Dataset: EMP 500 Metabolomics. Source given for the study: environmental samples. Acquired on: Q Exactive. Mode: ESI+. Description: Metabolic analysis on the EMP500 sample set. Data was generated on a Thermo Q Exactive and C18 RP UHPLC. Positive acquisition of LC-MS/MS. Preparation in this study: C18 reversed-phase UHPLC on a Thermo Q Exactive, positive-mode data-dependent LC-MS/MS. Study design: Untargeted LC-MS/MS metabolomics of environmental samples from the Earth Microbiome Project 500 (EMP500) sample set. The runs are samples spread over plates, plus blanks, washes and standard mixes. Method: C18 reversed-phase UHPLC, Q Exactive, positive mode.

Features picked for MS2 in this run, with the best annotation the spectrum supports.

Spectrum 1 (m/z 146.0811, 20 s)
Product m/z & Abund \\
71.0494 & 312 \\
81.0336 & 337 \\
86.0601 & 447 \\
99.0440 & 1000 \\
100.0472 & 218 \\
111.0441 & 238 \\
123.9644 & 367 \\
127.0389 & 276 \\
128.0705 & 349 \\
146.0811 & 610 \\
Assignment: Fragments: 128.0705 C6H10NO2+, 111.0441 C6H7O2+, 99.0440 C5H7O2+, 86.0601 C4H8NO+, 81.0336 C5H5O+, 71.0494 C4H7O+. Ion formula C6H12NO3+; adduct and structure open. Confidence 0.98.

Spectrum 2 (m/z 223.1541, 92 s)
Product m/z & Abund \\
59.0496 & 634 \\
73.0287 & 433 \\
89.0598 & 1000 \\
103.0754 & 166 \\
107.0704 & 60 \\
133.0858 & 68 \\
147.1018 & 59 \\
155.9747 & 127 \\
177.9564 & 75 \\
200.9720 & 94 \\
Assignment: Assigned ions: 103.0754 C5H11O2+, 89.0598 C4H9O2+, 73.0287 C3H5O2+, 59.0496 C3H7O+. Likely formula C10H22O5 ([M+H]+, ion C10H23O5+). Likely class: Organooxygen compounds. Confidence 0.99.

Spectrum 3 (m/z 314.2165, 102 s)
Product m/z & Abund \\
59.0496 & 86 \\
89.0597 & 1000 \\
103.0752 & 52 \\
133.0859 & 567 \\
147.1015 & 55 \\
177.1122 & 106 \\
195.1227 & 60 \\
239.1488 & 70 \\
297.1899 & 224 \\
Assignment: Assigned ions: 297.1899 C13H29O7+, 239.1488 C10H23O6+, 195.1227 C8H19O5+, 133.0859 C6H13O3+, 89.0597 C4H9O2+, 59.0496 C3H7O+. Likely formula C13H28O7 ([M+NH4]+, ion C13H32NO7+). Likely class: Organooxygen compounds. Confidence 1.00.
Structure candidates for C13H28O7 [M+NH4]+, most likely first: 0.30 hexaethylene glycol monomethyl ether, COCCOCCOCCOCCOCCOCCO | 0.25 OCCCOCCOCCOCCOCCOCCO | 0.07 CC(O)COCCOCCOCCOCCOCCO | 0.38 something else

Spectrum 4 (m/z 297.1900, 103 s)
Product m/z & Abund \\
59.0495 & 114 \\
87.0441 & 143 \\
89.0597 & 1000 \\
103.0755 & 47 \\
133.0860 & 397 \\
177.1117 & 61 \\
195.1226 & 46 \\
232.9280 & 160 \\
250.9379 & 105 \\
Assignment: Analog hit: Tetraethyleneglycol monobutyl ether | CCCCOCCOCCOCCOCCO | [M+H]+ | delta +46.0055 | +CH2O2. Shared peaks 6, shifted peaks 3. So [M+H]+ of C13H28O7. The scaffold is a hypothesis. Possibly an in-source product of 3.

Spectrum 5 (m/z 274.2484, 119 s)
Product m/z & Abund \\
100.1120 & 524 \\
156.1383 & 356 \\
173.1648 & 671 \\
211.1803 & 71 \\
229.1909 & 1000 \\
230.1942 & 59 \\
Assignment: Assigned ions: 229.1909 C12H25N2O2+, 173.1648 C9H21N2O+, 156.1383 C9H18NO+, 100.1120 C6H14N+. Likely formula C14H28N2O2 ([M+NH4]+, ion C14H32N3O2+). Confidence 0.93.
Structure candidates for C14H28N2O2 [M+NH4]+, most likely first: 0.30 N-[6-(propanoylamino)hexyl]pentanamide, CCCCC(=O)NCCCCCCNC(=O)CC | 0.03 CCC(=O)NCCCCCCNC(=O)CC(C)C (in silico) | 0.67 something else

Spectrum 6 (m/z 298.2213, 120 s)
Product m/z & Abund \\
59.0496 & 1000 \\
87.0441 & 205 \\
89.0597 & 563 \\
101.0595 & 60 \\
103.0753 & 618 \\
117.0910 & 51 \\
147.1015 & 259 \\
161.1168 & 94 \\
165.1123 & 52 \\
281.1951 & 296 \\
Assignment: Peaks explained: 103.0753 C5H11O2+, 89.0597 C4H9O2+, 59.0496 C3H7O+. Likely formula C13H28O6 ([M+NH4]+, ion C13H32NO6+). Likely class: Organooxygen compounds. Confidence 1.00.
Structure candidates for C13H28O6 [M+NH4]+, most likely first: 0.09 COCCOCCCOCCOCCOCCOC (in silico) | 0.03 OCCCOCCCOCCCOCCOCCO (in silico) | 0.88 something else

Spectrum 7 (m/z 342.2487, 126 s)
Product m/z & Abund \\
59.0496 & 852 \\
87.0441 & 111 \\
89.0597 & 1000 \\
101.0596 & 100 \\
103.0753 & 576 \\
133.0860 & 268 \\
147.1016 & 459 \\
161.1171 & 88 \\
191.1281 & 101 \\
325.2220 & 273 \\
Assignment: Peaks explained: 103.0753 C5H11O2+, 89.0597 C4H9O2+, 59.0496 C3H7O+. Likely formula C15H32O7 ([M+NH4]+, ion C15H36NO7+). Likely class: Organooxygen compounds. Confidence 1.00.
Structure candidates for C15H32O7 [M+NH4]+, most likely first: 0.11 CCOCCOCCOCCOCCOCCOCCOC | 0.08 COCCOCCCOCCOCCOCCOCCOC (in silico) | 0.03 OCCCOCCCOCCCOCCOCCOCCO (in silico) | 0.78 something else

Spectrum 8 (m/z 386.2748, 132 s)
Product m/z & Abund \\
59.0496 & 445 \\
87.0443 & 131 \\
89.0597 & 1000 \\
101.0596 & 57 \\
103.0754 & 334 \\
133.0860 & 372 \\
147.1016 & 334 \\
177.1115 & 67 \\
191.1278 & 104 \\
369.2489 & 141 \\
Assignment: Likely formula C17H36O8 ([M+NH4]+, ion C17H40NO8+). Likely class: Organooxygen compounds. Confidence 0.99.

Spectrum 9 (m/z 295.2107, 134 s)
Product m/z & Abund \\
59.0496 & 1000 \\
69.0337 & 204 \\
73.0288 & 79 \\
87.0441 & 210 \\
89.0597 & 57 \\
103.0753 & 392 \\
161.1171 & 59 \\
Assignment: Assigned ions: 103.0753 C5H11O2+, 87.0441 C4H7O2+, 69.0337 C4H5O+, 59.0496 C3H7O+. Likely formula C14H30O6 ([M+H]+, ion C14H31O6+). Likely class: Organooxygen compounds. Confidence 0.95.
Structure candidates for C14H30O6 [M+H]+, most likely first: 0.08 COCCOCCCOCCCOCCOCCOC (in silico) | 0.06 CC(O)COCC(C)OCCOC(C)COCC(C)O | 0.05 CC(O)COC(C)COCCOCC(C)OCC(C)O | 0.03 OCCCOCCCOCCCOCCOCCCO (in silico) | 0.78 something else

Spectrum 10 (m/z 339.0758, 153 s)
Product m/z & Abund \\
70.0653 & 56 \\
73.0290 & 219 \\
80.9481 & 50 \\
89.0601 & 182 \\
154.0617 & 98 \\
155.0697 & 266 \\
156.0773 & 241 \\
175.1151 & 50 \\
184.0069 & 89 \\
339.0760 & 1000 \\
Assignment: Fragment formulas: 156.0773 C6H10N3O2+, 155.0697 C8H11O3+, 89.0601 C4H9O2+, 73.0290 C3H5O2+. Likely formula C13H14N4O5S ([M+H]+, ion C13H15N4O5S+). Likely class: Benzene and substituted derivatives. Confidence 0.98.
Structure candidates for C13H14N4O5S [M+H]+, most likely first: 0.35 COc1cc(NS(=O)(=O)c2ccc(NC=O)cc2)nc(OC)n1 | 0.06 COc1cc(OC)nc(NS(=O)(=O)c2ccc(NC=O)cc2)n1 (in silico) | 0.59 something else

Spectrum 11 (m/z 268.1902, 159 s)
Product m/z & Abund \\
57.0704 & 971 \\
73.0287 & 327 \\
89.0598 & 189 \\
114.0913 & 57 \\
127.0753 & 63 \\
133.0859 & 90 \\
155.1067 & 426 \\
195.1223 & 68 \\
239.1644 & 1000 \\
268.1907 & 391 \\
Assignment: Assigned ions: 239.1644 C14H23O3+, 155.1067 C9H15O2+, 127.0753 C7H11O2+, 114.0913 C6H12NO+, 73.0287 C3H5O2+, 57.0704 C4H9+. Ion formula C15H26NO3+; adduct and structure open. Confidence 0.99.

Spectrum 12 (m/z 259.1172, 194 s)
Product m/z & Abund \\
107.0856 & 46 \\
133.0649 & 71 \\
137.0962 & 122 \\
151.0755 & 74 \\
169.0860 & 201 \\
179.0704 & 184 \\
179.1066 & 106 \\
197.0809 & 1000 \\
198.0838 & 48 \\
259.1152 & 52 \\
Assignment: Peaks explained: 197.0809 C10H13O4+, 169.0860 C9H13O3+. C12H19O6+ fits the precursor and fragments; [M+H]+ of C12H18O6. Structure not assigned.

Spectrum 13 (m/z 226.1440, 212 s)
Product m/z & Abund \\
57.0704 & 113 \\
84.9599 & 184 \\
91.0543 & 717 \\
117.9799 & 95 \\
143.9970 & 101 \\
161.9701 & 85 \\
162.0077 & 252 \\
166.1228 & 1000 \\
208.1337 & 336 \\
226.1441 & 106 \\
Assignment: Fragment formulas: 166.1228 C10H16NO+, 91.0543 C7H7+. Ion formula C12H20NO3+; adduct and structure open. Confidence 1.00.

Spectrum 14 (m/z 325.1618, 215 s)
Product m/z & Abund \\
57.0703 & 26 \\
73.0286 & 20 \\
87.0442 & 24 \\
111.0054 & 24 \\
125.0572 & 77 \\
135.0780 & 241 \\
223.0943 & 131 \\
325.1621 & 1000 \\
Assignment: Fragment formulas: 223.0943 C10H16NaO4+, 135.0780 C7H12NaO+, 125.0572 C5H10NaO2+. Likely formula C15H26O6 ([M+Na]+, ion C15H26NaO6+). Confidence 0.95.

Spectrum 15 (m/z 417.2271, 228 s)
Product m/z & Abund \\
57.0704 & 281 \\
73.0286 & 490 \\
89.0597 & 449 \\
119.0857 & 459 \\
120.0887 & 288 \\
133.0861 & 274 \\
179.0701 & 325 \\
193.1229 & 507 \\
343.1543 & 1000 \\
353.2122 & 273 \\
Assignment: Fragments: 343.1543 C20H23O5+, 193.1229 C12H17O2+, 179.0701 C10H11O3+, 119.0857 C9H11+, 73.0286 C3H5O2+, 57.0704 C4H9+. Likely formula C24H32O6 ([M+H]+, ion C24H33O6+). Confidence 0.93.

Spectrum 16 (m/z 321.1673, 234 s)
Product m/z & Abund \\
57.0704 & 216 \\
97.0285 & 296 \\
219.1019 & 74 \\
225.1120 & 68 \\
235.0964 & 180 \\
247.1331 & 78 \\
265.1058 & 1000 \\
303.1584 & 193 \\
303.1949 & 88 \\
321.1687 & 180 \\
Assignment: Likely formula C16H26O5 ([M+Na]+, ion C16H26NaO5+). This ion alone may not settle the call. Confidence 0.90.

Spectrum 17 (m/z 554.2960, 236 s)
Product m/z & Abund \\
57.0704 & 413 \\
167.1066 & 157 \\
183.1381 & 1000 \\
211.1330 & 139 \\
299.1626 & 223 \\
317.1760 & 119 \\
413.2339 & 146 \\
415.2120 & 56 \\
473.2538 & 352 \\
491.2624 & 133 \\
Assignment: Main product ions: 473.2538 C27H37O7+, 299.1626 C19H23O3+, 183.1381 C11H19O2+, 57.0704 C4H9+. Likely formula C28H40O10 ([M+NH4]+, ion C28H44NO10+). Confidence 0.96.

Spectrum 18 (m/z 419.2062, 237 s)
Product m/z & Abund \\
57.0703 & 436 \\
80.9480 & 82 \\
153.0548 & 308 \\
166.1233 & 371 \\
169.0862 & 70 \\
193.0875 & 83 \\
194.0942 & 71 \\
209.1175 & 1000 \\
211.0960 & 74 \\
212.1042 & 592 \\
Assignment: Assigned ions: 211.0960 C11H15O4+, 209.1175 C12H17O3+, 169.0862 C9H13O3+, 153.0548 C8H9O3+, 57.0703 C4H9+. Ion formula C23H31O7+; adduct and structure open. Confidence 0.94.

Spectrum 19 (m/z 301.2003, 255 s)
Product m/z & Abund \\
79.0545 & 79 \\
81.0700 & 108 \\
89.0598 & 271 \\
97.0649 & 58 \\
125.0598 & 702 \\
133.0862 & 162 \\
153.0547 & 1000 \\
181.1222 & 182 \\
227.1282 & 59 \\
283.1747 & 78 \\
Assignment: Ion formula C16H29O5+; adduct and structure open. This ion alone may not settle the call. Confidence 0.93.

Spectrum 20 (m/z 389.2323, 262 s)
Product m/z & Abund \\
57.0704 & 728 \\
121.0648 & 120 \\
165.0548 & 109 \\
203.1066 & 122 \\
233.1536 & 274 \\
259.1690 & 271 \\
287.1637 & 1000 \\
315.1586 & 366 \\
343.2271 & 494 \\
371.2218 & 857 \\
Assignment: Peaks explained: 371.2218 C23H31O4+, 287.1637 C18H23O3+. Ion formula C23H33O5+; adduct and structure open. Confidence 0.99.

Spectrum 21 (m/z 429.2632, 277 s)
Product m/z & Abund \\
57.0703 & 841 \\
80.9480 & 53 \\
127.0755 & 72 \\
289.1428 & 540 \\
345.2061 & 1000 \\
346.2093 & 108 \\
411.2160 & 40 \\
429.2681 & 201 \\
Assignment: Ion formula C26H37O5+; adduct and structure open. Confidence 0.98.

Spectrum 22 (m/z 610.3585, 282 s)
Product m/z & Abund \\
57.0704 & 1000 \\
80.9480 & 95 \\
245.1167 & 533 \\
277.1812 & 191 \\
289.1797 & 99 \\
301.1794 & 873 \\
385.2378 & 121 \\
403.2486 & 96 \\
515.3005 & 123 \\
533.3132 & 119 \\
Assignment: Likely formula C32H48O10 ([M+NH4]+, ion C32H52NO10+). Confidence 0.92.

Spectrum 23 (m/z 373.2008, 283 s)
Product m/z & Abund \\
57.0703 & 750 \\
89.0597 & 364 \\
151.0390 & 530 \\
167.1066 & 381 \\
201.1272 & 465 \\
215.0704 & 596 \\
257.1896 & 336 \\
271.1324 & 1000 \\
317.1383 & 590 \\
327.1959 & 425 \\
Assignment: Fragments: 317.1383 C18H21O5+, 271.1324 C17H19O3+, 215.0704 C13H11O3+, 57.0703 C4H9+. Likely formula C22H28O5 ([M+H]+, ion C22H29O5+). Likely class: Benzene and substituted derivatives. Confidence 0.98.

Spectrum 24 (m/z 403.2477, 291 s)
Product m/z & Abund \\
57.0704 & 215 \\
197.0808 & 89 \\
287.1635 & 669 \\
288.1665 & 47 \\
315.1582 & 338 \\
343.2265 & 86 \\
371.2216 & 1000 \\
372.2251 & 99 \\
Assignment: Main product ions: 371.2216 C23H31O4+, 343.2265 C22H31O3+, 315.1582 C19H23O4+, 287.1635 C18H23O3+, 197.0808 C10H13O4+, 57.0704 C4H9+. Likely formula C24H34O5 ([M+H]+, ion C24H35O5+). Confidence 0.94.

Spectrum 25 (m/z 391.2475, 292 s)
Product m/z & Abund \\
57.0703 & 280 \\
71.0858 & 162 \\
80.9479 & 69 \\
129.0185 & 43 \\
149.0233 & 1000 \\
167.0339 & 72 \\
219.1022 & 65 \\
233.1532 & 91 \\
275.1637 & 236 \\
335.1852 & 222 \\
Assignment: Assigned ions: 149.0233 C8H5O3+, 57.0703 C4H9+. Likely formula C23H34O5 ([M+H]+, ion C23H35O5+). Confidence 0.97.

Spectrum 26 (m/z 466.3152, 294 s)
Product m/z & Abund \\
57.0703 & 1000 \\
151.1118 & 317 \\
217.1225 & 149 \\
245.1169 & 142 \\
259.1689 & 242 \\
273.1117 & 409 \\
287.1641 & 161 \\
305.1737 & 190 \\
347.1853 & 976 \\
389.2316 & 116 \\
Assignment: Main product ions: 305.1737 C18H25O4+, 259.1689 C17H23O2+, 245.1169 C15H17O3+, 217.1225 C14H17O2+, 151.1118 C10H15O+, 57.0703 C4H9+. Likely formula C26H40O6 ([M+NH4]+, ion C26H44NO6+). Confidence 0.97.

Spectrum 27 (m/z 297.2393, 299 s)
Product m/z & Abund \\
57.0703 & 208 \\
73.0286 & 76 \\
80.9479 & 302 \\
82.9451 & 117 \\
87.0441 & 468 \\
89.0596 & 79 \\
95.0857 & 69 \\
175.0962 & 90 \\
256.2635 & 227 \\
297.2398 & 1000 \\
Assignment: Likely formula C16H34O3 ([M+Na]+, ion C16H34NaO3+). Likely class: Organooxygen compounds. This ion alone may not settle the call. Confidence 0.92.

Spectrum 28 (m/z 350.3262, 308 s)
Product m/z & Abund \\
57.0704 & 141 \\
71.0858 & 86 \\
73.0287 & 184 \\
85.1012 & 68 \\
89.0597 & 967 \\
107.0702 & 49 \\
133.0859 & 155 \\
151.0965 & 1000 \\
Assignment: Assigned ions: 151.0965 C6H15O4+, 73.0287 C3H5O2+. Likely formula C19H40O4 ([M+NH4]+, ion C19H44NO4+). Likely class: Organooxygen compounds. Confidence 0.94.
Structure candidates for C19H40O4 [M+NH4]+, most likely first: 0.50 2-[2-(2-tridecoxyethoxy)ethoxy]ethanol, CCCCCCCCCCCCCOCCOCCOCCO | 0.09 2-[2-(2-tridecan-2-yloxyethoxy)ethoxy]ethanol, CCCCCCCCCCCC(C)OCCOCCOCCO | 0.41 something else

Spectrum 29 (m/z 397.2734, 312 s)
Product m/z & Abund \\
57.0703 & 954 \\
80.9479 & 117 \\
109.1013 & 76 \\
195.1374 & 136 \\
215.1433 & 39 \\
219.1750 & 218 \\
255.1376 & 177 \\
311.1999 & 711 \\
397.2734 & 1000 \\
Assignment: Peaks explained: 311.1999 C21H27O2+, 219.1750 C15H23O+, 57.0703 C4H9+. Ion formula C26H37O3+; adduct and structure open. Confidence 0.96.

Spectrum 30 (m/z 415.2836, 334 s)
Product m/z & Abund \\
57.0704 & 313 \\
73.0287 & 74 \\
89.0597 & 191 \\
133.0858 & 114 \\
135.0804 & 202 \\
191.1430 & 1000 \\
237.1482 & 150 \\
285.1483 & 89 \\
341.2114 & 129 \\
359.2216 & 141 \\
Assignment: Main product ions: 191.1430 C13H19O+, 135.0804 C9H11O+, 57.0704 C4H9+. Ion formula C26H39O4+; adduct and structure open. Confidence 0.98.

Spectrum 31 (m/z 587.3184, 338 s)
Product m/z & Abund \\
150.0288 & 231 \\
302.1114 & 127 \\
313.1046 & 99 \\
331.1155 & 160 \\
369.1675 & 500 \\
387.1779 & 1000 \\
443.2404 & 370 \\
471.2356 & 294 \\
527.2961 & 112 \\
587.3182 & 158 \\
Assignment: Peaks explained: 527.2961 C29H44NaO7+, 471.2356 C25H36NaO7+, 369.1675 C20H26NaO5+, 313.1046 C16H18NaO5+. Likely formula C31H48O9 ([M+Na]+, ion C31H48NaO9+). Confidence 0.97.

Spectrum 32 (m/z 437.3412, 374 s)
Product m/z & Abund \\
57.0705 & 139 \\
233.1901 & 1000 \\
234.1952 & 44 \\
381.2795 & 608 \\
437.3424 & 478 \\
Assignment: Fragments: 381.2795 C26H37O2+, 233.1901 C16H25O+, 57.0705 C4H9+. Ion formula C30H45O2+; adduct and structure open. Confidence 0.98.
Structure candidates for C30H44O2 [M+H]+, most likely first: 0.17 COc1c(C(C)(C)C)cc(C=C2C=C(C(C)(C)C)C(=O)C(C(C)(C)C)=C2)cc1C(C)(C)C | 0.10 CC(C)(C)c1cc(C=Cc2cc(C(C)(C)C)c(O)c(C(C)(C)C)c2)cc(C(C)(C)C)c1O | 0.73 something else
